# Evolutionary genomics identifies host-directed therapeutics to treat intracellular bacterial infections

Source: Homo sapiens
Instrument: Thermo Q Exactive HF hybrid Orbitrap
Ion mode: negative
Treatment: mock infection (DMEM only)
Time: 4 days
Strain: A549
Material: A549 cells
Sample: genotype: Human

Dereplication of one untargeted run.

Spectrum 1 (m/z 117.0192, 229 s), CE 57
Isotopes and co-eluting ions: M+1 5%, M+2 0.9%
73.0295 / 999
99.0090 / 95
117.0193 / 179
Composition C4H5O4-; not identified further.
Annotated peaks: 73.0295 C3H5O2- loss of CO2; 99.0090 C4H3O3- loss of H2O; 117.0193 C4H5O4- precursor

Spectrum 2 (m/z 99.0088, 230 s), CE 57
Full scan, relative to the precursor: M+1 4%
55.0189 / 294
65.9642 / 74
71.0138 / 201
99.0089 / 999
Likely formula C4H4O3 ([M-H]-, ion C4H3O3-).
Annotated peaks: 55.0189 C3H3O- loss of CO2; 71.0138 C3H3O2- loss of CO; 99.0089 C4H3O3- precursor
Possible structures for C4H4O3 [M-H]- (probability): Succinic anhydride, O=C1CCC(=O)O1 (0.39); 3-acetyloxiran-2-one, CC(=O)C1OC1=O (0.08); 4-methyloxetane-2,3-dione, CC1OC(=O)C1=O (in silico) (0.03); other (0.50)

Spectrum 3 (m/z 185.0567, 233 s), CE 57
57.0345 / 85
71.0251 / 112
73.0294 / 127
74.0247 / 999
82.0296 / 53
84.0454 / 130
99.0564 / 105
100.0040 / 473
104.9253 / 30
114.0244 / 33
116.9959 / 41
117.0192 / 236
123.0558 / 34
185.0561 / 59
Composition C7H9N2O4-; not identified further. Likely class: Carboxylic acids and derivatives. Possibly formed in the source.
Annotated peaks: 57.0345 C3H5O-; 71.0251 C2H3N2O-; 73.0294 C3H5O2-; 74.0247 C2H4NO2-; 82.0296 C4H4NO-; 84.0454 C4H6NO-; 99.0564 C4H7N2O- loss of C3H2O3; 100.0040 C3H2NO3- loss of C4H7NO; 117.0192 C4H5O4- loss of C3H4N2; 185.0561 C7H9N2O4- precursor

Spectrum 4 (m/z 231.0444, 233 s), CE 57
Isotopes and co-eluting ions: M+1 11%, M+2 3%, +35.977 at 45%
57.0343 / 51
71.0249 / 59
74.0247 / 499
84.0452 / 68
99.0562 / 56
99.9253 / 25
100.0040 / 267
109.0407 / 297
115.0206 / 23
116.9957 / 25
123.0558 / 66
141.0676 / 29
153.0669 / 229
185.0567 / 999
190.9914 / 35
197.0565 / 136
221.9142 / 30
Composition C8H11N2O4S-; not identified further. Likely class: Carboxylic acids and derivatives.
Annotated peaks: 57.0343 C3H5O-; 71.0249 C2H3N2O-; 74.0247 C2H4NO2-; 84.0452 C4H6NO-; 99.0562 C4H7N2O-; 100.0040 C3H2NO3-; 109.0407 C5H5N2O-; 123.0558 C6H7N2O-; 153.0669 C7H9N2O2- loss of CH2O2S; 185.0567 C7H9N2O4- loss of CH2S; 197.0565 C8H9N2O4- loss of H2S

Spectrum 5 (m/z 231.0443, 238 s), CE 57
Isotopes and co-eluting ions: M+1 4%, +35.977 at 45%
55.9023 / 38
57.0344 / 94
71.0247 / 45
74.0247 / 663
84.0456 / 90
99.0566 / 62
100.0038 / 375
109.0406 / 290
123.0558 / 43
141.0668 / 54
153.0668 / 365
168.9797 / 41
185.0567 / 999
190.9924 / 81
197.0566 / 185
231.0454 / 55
Composition C8H11N2O4S-; not identified further. Likely class: Carboxylic acids and derivatives.
Annotated peaks: 57.0344 C3H5O-; 71.0247 C2H3N2O-; 74.0247 C2H4NO2-; 84.0456 C4H6NO-; 99.0566 C4H7N2O-; 100.0038 C3H2NO3-; 109.0406 C5H5N2O-; 123.0558 C6H7N2O-; 141.0668 C6H9N2O2- loss of C2H2O2S; 153.0668 C7H9N2O2- loss of CH2O2S; 185.0567 C7H9N2O4- loss of CH2S; 197.0566 C8H9N2O4- loss of H2S; 231.0454 C8H11N2O4S- precursor

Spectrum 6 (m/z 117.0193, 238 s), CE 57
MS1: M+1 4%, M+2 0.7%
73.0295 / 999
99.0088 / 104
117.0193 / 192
Composition C4H5O4-; not identified further.
Annotated peaks: 73.0295 C3H5O2- loss of CO2; 99.0088 C4H3O3- loss of H2O; 117.0193 C4H5O4- precursor

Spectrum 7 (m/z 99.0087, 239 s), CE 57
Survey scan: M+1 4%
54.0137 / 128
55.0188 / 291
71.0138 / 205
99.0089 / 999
Likely formula C4H4O3 ([M-H]-, ion C4H3O3-).
Annotated peaks: 55.0188 C3H3O- loss of CO2; 71.0138 C3H3O2- loss of CO; 99.0089 C4H3O3- precursor
Possible structures for C4H4O3 [M-H]- (probability): Succinic anhydride, O=C1CCC(=O)O1 (0.39); other (0.61)

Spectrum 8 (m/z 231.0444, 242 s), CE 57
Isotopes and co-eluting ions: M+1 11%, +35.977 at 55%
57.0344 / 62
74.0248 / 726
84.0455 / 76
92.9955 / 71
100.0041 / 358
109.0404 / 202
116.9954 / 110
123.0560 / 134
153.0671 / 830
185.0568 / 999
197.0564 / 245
Likely formula C8H12N2O4S ([M-H]-, ion C8H11N2O4S-). Likely class: Carboxylic acids and derivatives.
Annotated peaks: 57.0344 C3H5O-; 74.0248 C2H4NO2-; 84.0455 C4H6NO-; 100.0041 C3H2NO3-; 109.0404 C5H5N2O-; 123.0560 C6H7N2O-; 153.0671 C7H9N2O2- loss of CH2O2S; 185.0568 C7H9N2O4- loss of CH2S; 197.0564 C8H9N2O4- loss of H2S
Possible structures for C8H12N2O4S [M-H]- (probability): 2-[(3-acetyl-1,3-thiazolidine-4-carbonyl)amino]acetic acid, CC(=O)N1CSCC1C(=O)NCC(=O)O (0.47); other (0.53)

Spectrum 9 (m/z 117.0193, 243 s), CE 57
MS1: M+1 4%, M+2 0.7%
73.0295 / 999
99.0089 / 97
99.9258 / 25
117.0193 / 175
Composition C4H5O4-; not identified further.
Annotated peaks: 73.0295 C3H5O2- loss of CO2; 99.0089 C4H3O3- loss of H2O; 117.0193 C4H5O4- precursor

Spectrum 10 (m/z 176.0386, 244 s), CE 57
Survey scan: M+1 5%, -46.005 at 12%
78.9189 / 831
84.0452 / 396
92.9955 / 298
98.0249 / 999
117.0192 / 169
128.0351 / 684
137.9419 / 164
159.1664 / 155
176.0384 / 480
Composition C6H10NO3S-; not identified further. Likely class: Carboxylic acids and derivatives.
Annotated peaks: 84.0452 C4H6NO- loss of C2H4O2S; 98.0249 C4H4NO2- loss of C2H6OS; 128.0351 C5H6NO3- loss of CH4S; 176.0384 C6H10NO3S- precursor

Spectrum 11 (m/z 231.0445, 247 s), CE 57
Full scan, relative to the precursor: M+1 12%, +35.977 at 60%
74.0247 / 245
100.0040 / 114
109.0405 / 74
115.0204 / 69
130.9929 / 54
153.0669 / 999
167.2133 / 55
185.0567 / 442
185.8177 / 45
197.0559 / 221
Likely formula C8H12N2O4S ([M-H]-, ion C8H11N2O4S-). Likely class: Carboxylic acids and derivatives.
Annotated peaks: 74.0247 C2H4NO2-; 100.0040 C3H2NO3-; 109.0405 C5H5N2O-; 130.9929 C3H3N2O2S-; 153.0669 C7H9N2O2- loss of CH2O2S; 185.0567 C7H9N2O4- loss of CH2S; 197.0559 C8H9N2O4- loss of H2S

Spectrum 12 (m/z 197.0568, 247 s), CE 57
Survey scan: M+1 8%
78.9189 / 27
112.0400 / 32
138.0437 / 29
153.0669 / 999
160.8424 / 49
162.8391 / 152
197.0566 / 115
Ion formula probably C8H9N2O4-.
Annotated peaks: 153.0669 C7H9N2O2- loss of CO2; 197.0566 C8H9N2O4- precursor

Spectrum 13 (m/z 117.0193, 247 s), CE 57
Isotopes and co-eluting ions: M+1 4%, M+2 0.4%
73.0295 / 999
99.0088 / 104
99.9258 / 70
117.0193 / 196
Composition C4H5O4-; not identified further.
Annotated peaks: 73.0295 C3H5O2- loss of CO2; 99.0088 C4H3O3- loss of H2O; 117.0193 C4H5O4- precursor

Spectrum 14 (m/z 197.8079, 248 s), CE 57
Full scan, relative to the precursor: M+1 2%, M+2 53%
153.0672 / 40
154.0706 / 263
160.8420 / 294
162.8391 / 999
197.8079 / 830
Unassigned.

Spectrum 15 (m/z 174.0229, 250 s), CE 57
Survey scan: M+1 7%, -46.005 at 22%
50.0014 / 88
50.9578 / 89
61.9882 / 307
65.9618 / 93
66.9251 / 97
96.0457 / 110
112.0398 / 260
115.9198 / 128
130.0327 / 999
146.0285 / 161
Composition C6H8NO3S-; not identified further.
Annotated peaks: 96.0457 C5H6NO- loss of CH2O2S; 112.0398 C5H6NO2- loss of CH2OS; 130.0327 C5H8NOS- loss of CO2; 146.0285 C5H8NO2S- loss of CO

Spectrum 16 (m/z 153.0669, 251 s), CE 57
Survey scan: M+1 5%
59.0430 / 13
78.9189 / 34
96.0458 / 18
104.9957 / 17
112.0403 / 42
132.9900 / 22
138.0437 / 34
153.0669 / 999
Likely formula C7H10N2O2 ([M-H]-, ion C7H9N2O2-).
Annotated peaks: 96.0458 C5H6NO- loss of C2H3NO; 112.0403 C5H6NO2- loss of C2H3N; 138.0437 C6H6N2O2-•; 153.0669 C7H9N2O2- precursor

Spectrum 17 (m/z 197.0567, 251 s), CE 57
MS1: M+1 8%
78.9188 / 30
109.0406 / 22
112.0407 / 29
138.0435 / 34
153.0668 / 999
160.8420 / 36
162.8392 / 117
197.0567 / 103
Ion formula probably C8H9N2O4-.
Annotated peaks: 153.0668 C7H9N2O2- loss of CO2; 197.0567 C8H9N2O4- precursor

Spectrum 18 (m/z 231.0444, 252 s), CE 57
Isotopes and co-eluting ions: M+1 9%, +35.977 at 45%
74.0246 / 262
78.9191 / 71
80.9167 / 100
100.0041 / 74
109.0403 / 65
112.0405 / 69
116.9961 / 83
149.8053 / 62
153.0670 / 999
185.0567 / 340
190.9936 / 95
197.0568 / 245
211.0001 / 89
Likely formula C8H12N2O4S ([M-H]-, ion C8H11N2O4S-). Likely class: Carboxylic acids and derivatives.
Annotated peaks: 74.0246 C2H4NO2-; 100.0041 C3H2NO3-; 109.0403 C5H5N2O-; 112.0405 C5H6NO2-; 153.0670 C7H9N2O2- loss of CH2O2S; 185.0567 C7H9N2O4- loss of CH2S; 197.0568 C8H9N2O4- loss of H2S

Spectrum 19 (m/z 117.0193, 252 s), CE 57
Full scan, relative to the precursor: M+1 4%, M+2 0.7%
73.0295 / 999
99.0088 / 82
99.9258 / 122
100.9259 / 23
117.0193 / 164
Composition C4H5O4-; not identified further.
Annotated peaks: 73.0295 C3H5O2- loss of CO2; 99.0088 C4H3O3- loss of H2O; 117.0193 C4H5O4- precursor

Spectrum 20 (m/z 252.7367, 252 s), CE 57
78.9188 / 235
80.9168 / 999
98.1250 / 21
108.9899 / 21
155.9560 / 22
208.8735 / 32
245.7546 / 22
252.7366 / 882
Not annotated.
